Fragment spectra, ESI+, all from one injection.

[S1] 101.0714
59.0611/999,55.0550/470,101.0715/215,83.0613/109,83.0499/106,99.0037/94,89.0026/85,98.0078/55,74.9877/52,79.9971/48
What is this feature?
C4H9N2O+; most likely C4H8N2O as [M+H]+. No structure assigned. Retention 0.7 min.
Peak formulas, by exact mass: 59.0611 = C2H7N2+ (C2H2O lost); 83.0613 = C4H7N2+ (H2O lost); 101.0715 = C4H9N2O+ (precursor)
Chance of each structure for C4H8N2O [M+H]+: N'-ethenylacetohydrazide, C=CNNC(C)=O (0.11); something else (0.89)

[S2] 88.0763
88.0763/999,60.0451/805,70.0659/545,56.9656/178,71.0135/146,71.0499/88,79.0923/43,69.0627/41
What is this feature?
C4H10NO+; most likely C4H9NO as [M+H]+. No structure assigned. Retention 0.7 min.
Peak formulas, by exact mass: 60.0451 = C2H6NO+ (C2H4 lost); 70.0659 = C4H8N+ (H2O lost); 71.0499 = C4H7O+ (NH3 lost); 88.0763 = C4H10NO+ (precursor)
Chance of each structure for C4H9NO [M+H]+: N-ethylacetamide, CCNC(C)=O (0.43); 3-methylazetidin-2-ol, CC1CNC1O (0.06); 1-methylazetidin-2-ol, CN1CCC1O (0.06); 2-methylazetidin-2-ol, CC1(O)CCN1 (0.04); something else (0.41)

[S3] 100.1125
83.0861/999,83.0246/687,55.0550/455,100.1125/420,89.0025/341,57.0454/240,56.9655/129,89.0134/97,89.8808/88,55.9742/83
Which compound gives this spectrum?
Composition C6H14N+; not identified further. Retention 1.0 min.
Peak formulas, by exact mass: 55.0550 = C4H7+ (C2H7N lost); 83.0861 = C6H11+ (NH3 lost); 100.1125 = C6H14N+ (precursor)

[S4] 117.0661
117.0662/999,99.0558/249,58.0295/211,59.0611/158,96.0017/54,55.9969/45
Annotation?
C4H9N2O2+; most likely C4H8N2O2 as [M+H]+. No structure assigned. Retention 3.1 min.
Peak formulas, by exact mass: 58.0295 = C2H4NO+ (C2H5NO lost); 59.0611 = C2H7N2+ (C2H2O2 lost); 99.0558 = C4H7N2O+ (H2O lost); 117.0662 = C4H9N2O2+ (precursor)
Chance of each structure for C4H8N2O2 [M+H]+: N,N'-Dimethyloxamide, CNC(=O)C(=O)NC (0.10); 4-hydroxy-1,3-dimethyl-1,3-diazetidin-2-one, CN1C(=O)N(C)C1O (0.03); something else (0.87)

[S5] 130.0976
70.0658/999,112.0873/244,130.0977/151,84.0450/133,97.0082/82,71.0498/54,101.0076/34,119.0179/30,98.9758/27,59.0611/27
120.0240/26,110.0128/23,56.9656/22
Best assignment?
Composition C5H12N3O+; not identified further. Retention 3.4 min.
Peak formulas, by exact mass: 70.0658 = C4H8N+ (CH4N2O lost); 71.0498 = C4H7O+ (CH5N3 lost); 84.0450 = C4H6NO+ (CH6N2 lost); 112.0873 = C5H10N3+ (H2O lost); 130.0977 = C5H12N3O+ (precursor)

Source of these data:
Organism: Gossypium
MS platform: Q Exactive
Preparation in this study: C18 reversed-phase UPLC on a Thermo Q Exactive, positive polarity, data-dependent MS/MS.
Sample metadata: material: cotton leaves; method: C18 reversed phase UPLC, positive mode, Q Exactive
Data set: Massive Cotton pos gutcontent faeces
